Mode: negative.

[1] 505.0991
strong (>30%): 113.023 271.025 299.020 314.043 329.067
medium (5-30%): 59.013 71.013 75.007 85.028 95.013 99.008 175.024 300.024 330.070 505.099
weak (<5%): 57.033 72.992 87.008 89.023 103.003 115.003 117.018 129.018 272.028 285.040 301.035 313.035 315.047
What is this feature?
C23H22O13, [M-H]-, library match (level 2). SMILES COc1cc(-c2oc3cc(OC4OC(C(=O)O)C(O)C(O)C4O)cc(O)c3c(=O)c2OC)ccc1O Regioisomers cannot be ruled out by MS2. (Phenylpropanoids and polyketides / Flavonoids). Energy setting: 27.5.
Fragment ions: 505.099 C23H21O13- precursor; 329.067 C17H13O7-; 314.043 C16H10O7-•; 285.040 C15H9O6-; 175.024 C6H7O6-

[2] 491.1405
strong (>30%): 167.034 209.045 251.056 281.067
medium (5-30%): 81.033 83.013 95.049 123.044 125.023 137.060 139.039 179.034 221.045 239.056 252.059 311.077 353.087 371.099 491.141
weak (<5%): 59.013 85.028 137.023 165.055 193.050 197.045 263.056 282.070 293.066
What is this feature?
Likely formula C20H28O14 ([M-H]-, ion C20H27O14-). Likely class: Organooxygen compounds. (p = 0.99). Energy setting: 27.5.
Ranked candidates for C20H28O14 [M-H]-: 49% CC(=O)c1c(O)c(C2OC(CO)C(O)C(O)C2O)c(O)c(C2OC(CO)C(O)C(O)C2O)c1O; 51% not listed
Fragment ions: 491.141 C20H27O14- precursor; 371.099 C16H19O10-; 353.087 C16H17O9-; 311.077 C14H15O8-; 281.067 C13H13O7-; 251.056 C12H11O6-; 239.056 C11H11O6-; 221.045 C11H9O5-; 209.045 C10H9O5-; 167.034 C8H7O4-; 123.044 C7H7O2-

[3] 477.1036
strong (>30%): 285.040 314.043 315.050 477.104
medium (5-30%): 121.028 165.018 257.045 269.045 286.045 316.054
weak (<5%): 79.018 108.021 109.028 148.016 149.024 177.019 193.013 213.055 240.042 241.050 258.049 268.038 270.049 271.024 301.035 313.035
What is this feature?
Rhamnetin 3-galactoside, COc1cc(O)c2c(=O)c(OC3OC(CO)C(O)C(O)C3O)c(-c3ccc(O)c(O)c3)oc2c1 or a close isomer (C22H22O12, [M-H]-). Likely class: Flavonoids. (p = 0.94). Energy setting: 27.5.
Fragment ions: 477.104 C22H21O12- precursor; 315.050 C16H11O7-; 314.043 C16H10O7-•; 285.040 C15H9O6-; 269.045 C15H9O5-; 257.045 C14H9O5-; 165.018 C8H5O4-

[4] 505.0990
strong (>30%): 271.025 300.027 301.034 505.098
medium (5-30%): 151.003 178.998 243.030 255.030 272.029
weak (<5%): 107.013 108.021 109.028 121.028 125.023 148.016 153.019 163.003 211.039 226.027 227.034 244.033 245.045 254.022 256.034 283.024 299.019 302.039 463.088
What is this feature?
C23H22O13, seen as [M-H]-. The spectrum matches Quercetin-3-O-glucosyl-6''-acetate, CC(=O)OCC1OC(Oc2c(-c3ccc(O)c(O)c3)oc3cc(O)cc(O)c3c2=O)C(O)C(O)C1O (MSI level 2). No standard was run, so an isomer is possible. Belongs to Phenylpropanoids and polyketides > Flavonoids. Energy setting: 27.5.
Fragment ions: 505.098 C23H21O13- precursor; 300.027 C15H8O7-•; 245.045 C13H9O5-; 243.030 C13H7O5-; 227.034 C13H7O4-

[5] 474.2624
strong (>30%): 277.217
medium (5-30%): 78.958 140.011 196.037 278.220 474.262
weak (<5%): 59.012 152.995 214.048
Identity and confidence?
Lipid: LPE 18:3 (C23H42NO7P, [M-H]-). Energy setting: 27.5.
Fragment ions: 474.262 C23H41NO7P- precursor; 277.217 C18H29O2-; 196.037 C5H11NO5P-; 140.011 C2H7NO4P-

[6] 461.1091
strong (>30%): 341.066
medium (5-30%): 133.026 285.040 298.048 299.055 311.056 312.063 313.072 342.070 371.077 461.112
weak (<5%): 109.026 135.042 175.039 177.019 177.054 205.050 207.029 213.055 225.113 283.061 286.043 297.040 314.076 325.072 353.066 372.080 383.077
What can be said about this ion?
Likely formula C22H22O11 ([M-H]-, ion C22H21O11-). Likely class: Flavonoids. (p = 0.95). Energy setting: 27.5.
Ranked candidates for C22H22O11 [M-H]-: 7% Isoscoparin, COc1cc(-c2cc(=O)c3c(O)c(C4OC(CO)C(O)C(O)C4O)c(O)cc3o2)ccc1O; 3% Scoparin, COc1cc(-c2cc(=O)c3c(O)cc(O)c(C4OC(CO)C(O)C(O)C4O)c3o2)ccc1O; 90% not listed
Fragment ions: 461.112 C22H21O11- precursor; 371.077 C19H15O8-; 341.066 C18H13O7-; 313.072 C17H13O6-; 311.056 C17H11O6-; 299.055 C16H11O6-; 298.048 C16H10O6-•; 285.040 C15H9O6-

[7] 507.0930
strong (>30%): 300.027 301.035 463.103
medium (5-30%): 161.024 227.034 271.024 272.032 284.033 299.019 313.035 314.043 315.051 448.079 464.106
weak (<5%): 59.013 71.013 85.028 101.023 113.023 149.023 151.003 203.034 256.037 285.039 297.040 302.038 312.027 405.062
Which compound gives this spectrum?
Likely formula C26H20O11 ([M-H]-, ion C26H19O11-). (p = 0.98). Energy setting: 27.5.
Fragment ions: 463.103 C25H19O9-; 315.051 C16H11O7-; 313.035 C16H9O7-; 301.035 C15H9O7-; 300.027 C15H8O7-•; 161.024 C9H5O3-

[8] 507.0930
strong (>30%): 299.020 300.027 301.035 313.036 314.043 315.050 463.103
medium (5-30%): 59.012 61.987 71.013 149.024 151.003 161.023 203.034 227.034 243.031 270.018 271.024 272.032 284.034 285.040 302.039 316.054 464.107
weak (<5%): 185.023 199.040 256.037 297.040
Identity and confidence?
Likely formula C26H20O11 ([M-H]-, ion C26H19O11-). (p = 0.98). Energy setting: 27.5.
Fragment ions: 463.103 C25H19O9-; 315.050 C16H11O7-; 314.043 C16H10O7-•; 313.036 C16H9O7-; 301.035 C15H9O7-; 300.027 C15H8O7-•; 297.040 C16H9O6-; 285.040 C15H9O6-; 272.032 C14H8O6-•; 243.031 C13H7O5-; 227.034 C13H7O4-; 203.034 C11H7O4-; 199.040 C12H7O3-; 149.024 C8H5O3-

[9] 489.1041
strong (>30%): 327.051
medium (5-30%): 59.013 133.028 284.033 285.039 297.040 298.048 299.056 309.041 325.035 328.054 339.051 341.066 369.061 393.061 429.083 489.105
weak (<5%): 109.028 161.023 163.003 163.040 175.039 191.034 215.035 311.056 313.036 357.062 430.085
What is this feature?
Composition C23H21O12-; not identified further. Likely class: Flavonoids. (p = 1.00). Energy setting: 27.5.
Fragment ions: 489.105 C23H21O12- precursor; 429.083 C21H17O10-; 393.061 C21H13O8-; 369.061 C19H13O8-; 357.062 C18H13O8-; 341.066 C18H13O7-; 339.051 C18H11O7-; 327.051 C17H11O7-; 325.035 C17H9O7-; 313.036 C16H9O7-; 311.056 C17H11O6-; 309.041 C17H9O6-; 299.056 C16H11O6-; 298.048 C16H10O6-•; 297.040 C16H9O6-; 284.033 C15H8O6-•

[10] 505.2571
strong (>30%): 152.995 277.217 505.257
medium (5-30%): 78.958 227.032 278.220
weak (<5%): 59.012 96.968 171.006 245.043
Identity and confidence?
Level 3: LPG 18:3 | C24H43O9P | [M-H]-. Energy setting: 27.5.
Fragment ions: 505.257 C24H42O9P- precursor; 277.217 C18H29O2-; 227.032 C6H12O7P-

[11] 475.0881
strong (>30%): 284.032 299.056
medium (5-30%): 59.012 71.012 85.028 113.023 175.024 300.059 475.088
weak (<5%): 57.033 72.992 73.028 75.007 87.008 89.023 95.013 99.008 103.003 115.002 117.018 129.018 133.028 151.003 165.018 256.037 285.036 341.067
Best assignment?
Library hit: COc1c(OC2OC(C(=O)O)C(O)C(O)C2O)cc2oc(-c3ccccc3O)cc(=O)c2c1O; C22H20O12; [M-H]-. Could also be 6-O-Methylscutellarin (COc1c(OC2OC(C(=O)O)C(O)C(O)C2O)cc2oc(-c3ccc(O)cc3)cc(=O)c2c1O). Class: Flavonoids. Energy setting: 27.5.
Fragment ions: 475.088 C22H19O12- precursor; 299.056 C16H11O6-; 284.032 C15H8O6-•; 175.024 C6H7O6-; 129.018 C5H5O4-

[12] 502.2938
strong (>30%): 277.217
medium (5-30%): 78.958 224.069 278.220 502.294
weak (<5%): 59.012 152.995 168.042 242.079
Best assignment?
Likely formula C25H46NO7P ([M-H]-, ion C25H45NO7P-). Likely class: Glycerophospholipids. (p = 0.99). Energy setting: 27.5.
Ranked candidates for C25H46NO7P [M-H]-: 43% CCC=CCC=CCC=CCCCCCCCC(=O)OCC(O)COP(=O)(O)OCCN(C)C; 57% not listed
Fragment ions: 502.294 C25H45NO7P- precursor; 277.217 C18H29O2-; 224.069 C7H15NO5P-; 168.042 C4H11NO4P-

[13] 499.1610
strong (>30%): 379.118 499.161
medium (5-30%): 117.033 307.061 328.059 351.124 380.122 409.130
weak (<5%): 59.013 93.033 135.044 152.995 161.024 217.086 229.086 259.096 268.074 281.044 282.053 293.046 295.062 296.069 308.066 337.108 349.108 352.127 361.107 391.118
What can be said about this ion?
Likely formula C26H28O10 ([M-H]-, ion C26H27O10-). (p = 0.99). Energy setting: 27.5.
Ranked candidates for C26H28O10 [M-H]-: 13% CC(C)=CCc1c(O)c(C2OC(CO)C(O)C(O)C2O)c(O)c2c(=O)cc(-c3ccc(O)cc3)oc12 (in silico); 10% CC(C)=CCc1c(O)c(C2OC(CO)C(O)C(O)C2O)c2oc(-c3ccc(O)cc3)cc(=O)c2c1O (in silico); 77% not listed
Fragment ions: 499.161 C26H27O10- precursor; 409.130 C23H21O7-; 379.118 C22H19O6-; 351.124 C21H19O5-; 307.061 C18H11O5-

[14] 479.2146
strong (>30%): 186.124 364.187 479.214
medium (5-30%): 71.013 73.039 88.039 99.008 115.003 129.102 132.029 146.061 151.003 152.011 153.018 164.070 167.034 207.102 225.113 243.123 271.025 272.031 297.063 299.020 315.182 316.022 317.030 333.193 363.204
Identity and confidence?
Likely formula C22H32N4O8 ([M-H]-, ion C22H31N4O8-). Likely class: Polypeptides. (p = 0.95). Energy setting: 27.5.
Fragment ions: 479.214 C22H31N4O8- precursor; 364.187 C18H26N3O5-; 333.193 C17H25N4O3-; 243.123 C12H19O5-; 225.113 C12H17O4-; 207.102 C12H15O3-; 186.124 C8H16N3O2-; 167.034 C8H7O4-; 164.070 C7H8N4O-•; 153.018 C5H3N3O3-•; 146.061 C9H8NO-; 129.102 C6H13N2O-

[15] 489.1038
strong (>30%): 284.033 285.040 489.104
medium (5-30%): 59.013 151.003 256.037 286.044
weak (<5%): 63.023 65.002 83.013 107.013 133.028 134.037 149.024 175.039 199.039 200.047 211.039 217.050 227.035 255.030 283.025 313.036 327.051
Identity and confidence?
Likely formula C23H22O12 ([M-H]-, ion C23H21O12-). Likely class: Flavonoids. (p = 1.00). Energy setting: 27.5.
Fragment ions: 489.104 C23H21O12- precursor; 285.040 C15H9O6-; 284.033 C15H8O6-•

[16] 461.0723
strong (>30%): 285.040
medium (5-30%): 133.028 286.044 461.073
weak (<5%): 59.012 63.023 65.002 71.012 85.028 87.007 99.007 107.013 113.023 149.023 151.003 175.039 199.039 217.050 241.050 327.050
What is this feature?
C21H18O12, seen as [M-H]-. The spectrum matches Luteolin 7-glucuronide, O=C(O)C1OC(Oc2cc(O)c3c(=O)cc(-c4ccc(O)c(O)c4)oc3c2)C(O)C(O)C1O (MSI level 2). The isomer Luteolin 3'-o-glucuronide (O=C(O)C1OC(Oc2cc(-c3cc(=O)c4c(O)cc(O)cc4o3)ccc2O)C(O)C(O)C1O) fits about as well. (Phenylpropanoids and polyketides / Flavonoids). Energy setting: 27.5.
Fragment ions: 461.073 C21H17O12- precursor; 285.040 C15H9O6-; 241.050 C14H9O4-; 217.050 C12H9O4-; 199.039 C12H7O3-; 175.039 C10H7O3-

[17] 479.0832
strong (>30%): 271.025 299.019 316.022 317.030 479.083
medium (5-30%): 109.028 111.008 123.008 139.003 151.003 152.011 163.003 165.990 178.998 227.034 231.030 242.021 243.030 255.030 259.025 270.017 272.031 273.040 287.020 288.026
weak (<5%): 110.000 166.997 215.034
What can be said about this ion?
Level 3: C21H20O13 | [M-H]- | Myricetin-3-O-galactoside or isomer | O=c1c(OC2OC(CO)C(O)C(O)C2O)c(-c2cc(O)c(O)c(O)c2)oc2cc(O)cc(O)c12. Class: Phenylpropanoids and polyketides / Flavonoids. Energy setting: 27.5.
Fragment ions: 479.083 C21H19O13- precursor; 317.030 C15H9O8-; 316.022 C15H8O8-•; 259.025 C13H7O6-; 243.030 C13H7O5-; 231.030 C12H7O5-; 227.034 C13H7O4-; 215.034 C12H7O4-

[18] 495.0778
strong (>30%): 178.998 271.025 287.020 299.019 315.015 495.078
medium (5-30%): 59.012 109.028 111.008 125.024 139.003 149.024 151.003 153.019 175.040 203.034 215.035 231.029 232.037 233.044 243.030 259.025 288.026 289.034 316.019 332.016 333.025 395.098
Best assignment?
Likely formula C21H20O14 ([M-H]-, ion C21H19O14-). (p = 0.98). Energy setting: 27.5.
Fragment ions: 495.078 C21H19O14- precursor; 395.098 C18H19O10-; 333.025 C15H9O9-; 259.025 C13H7O6-; 243.030 C13H7O5-; 232.037 C12H8O5-•; 231.029 C12H7O5-; 215.035 C12H7O4-; 175.040 C10H7O3-; 153.019 C7H5O4-; 149.024 C8H5O3-; 125.024 C6H5O3-

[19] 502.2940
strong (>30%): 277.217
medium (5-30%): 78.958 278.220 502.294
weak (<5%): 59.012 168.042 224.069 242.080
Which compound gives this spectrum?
Likely formula C25H46NO7P ([M-H]-, ion C25H45NO7P-). Likely class: Glycerophospholipids. (p = 0.99). Energy setting: 27.5.
Ranked candidates for C25H46NO7P [M-H]-: 43% CCC=CCC=CCC=CCCCCCCCC(=O)OCC(O)COP(=O)(O)OCCN(C)C; 57% not listed
Fragment ions: 502.294 C25H45NO7P- precursor; 277.217 C18H29O2-

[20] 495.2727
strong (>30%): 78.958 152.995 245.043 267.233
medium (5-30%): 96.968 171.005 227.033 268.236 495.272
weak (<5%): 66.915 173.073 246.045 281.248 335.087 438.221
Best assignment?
[M-H]- of LPG 17:1, C23H45O9P (rule-based lipid annotation). Energy setting: 27.5.
Fragment ions: 495.272 C23H44O9P- precursor; 267.233 C17H31O2-; 245.043 C6H14O8P-; 227.033 C6H12O7P-

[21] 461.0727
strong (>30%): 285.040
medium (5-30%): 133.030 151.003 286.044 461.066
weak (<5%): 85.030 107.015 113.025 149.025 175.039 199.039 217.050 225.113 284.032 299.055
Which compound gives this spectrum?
[M-H]-, C21H18O12, O=C(O)C1OC(Oc2cc(O)c3c(=O)cc(-c4ccc(O)c(O)c4)oc3c2)C(O)C(O)C1O, Luteolin 7-glucuronide [level 2] The isomer Luteolin 3'-o-glucuronide (O=C(O)C1OC(Oc2cc(-c3cc(=O)c4c(O)cc(O)cc4o3)ccc2O)C(O)C(O)C1O) fits about as well. Belongs to Phenylpropanoids and polyketides > Flavonoids. Energy setting: 27.5.
Fragment ions: 285.040 C15H9O6-; 217.050 C12H9O4-; 199.039 C12H7O3-; 149.025 C8H5O3-; 133.030 C8H5O2-; 85.030 C4H5O2-

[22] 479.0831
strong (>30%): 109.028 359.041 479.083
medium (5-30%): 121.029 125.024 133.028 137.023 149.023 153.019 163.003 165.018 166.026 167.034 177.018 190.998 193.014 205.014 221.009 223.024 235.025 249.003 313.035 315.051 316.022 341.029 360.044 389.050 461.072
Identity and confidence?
Composition C21H19O13-; not identified further. (p = 1.00). Energy setting: 27.5.
Fragment ions: 479.083 C21H19O13- precursor; 461.072 C21H17O12-; 389.050 C18H13O10-; 359.041 C17H11O9-; 316.022 C15H8O8-•; 315.051 C16H11O7-; 313.035 C16H9O7-; 235.025 C11H7O6-; 193.014 C9H5O5-; 167.034 C8H7O4-; 165.018 C8H5O4-; 153.019 C7H5O4-; 125.024 C6H5O3-

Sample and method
Organism listed for the study: Cyperus rotundus
Acquired on: Q Exactive
Data set: Reference metabolome of Cyperus rotundus, several tissues, redundant spectra removed
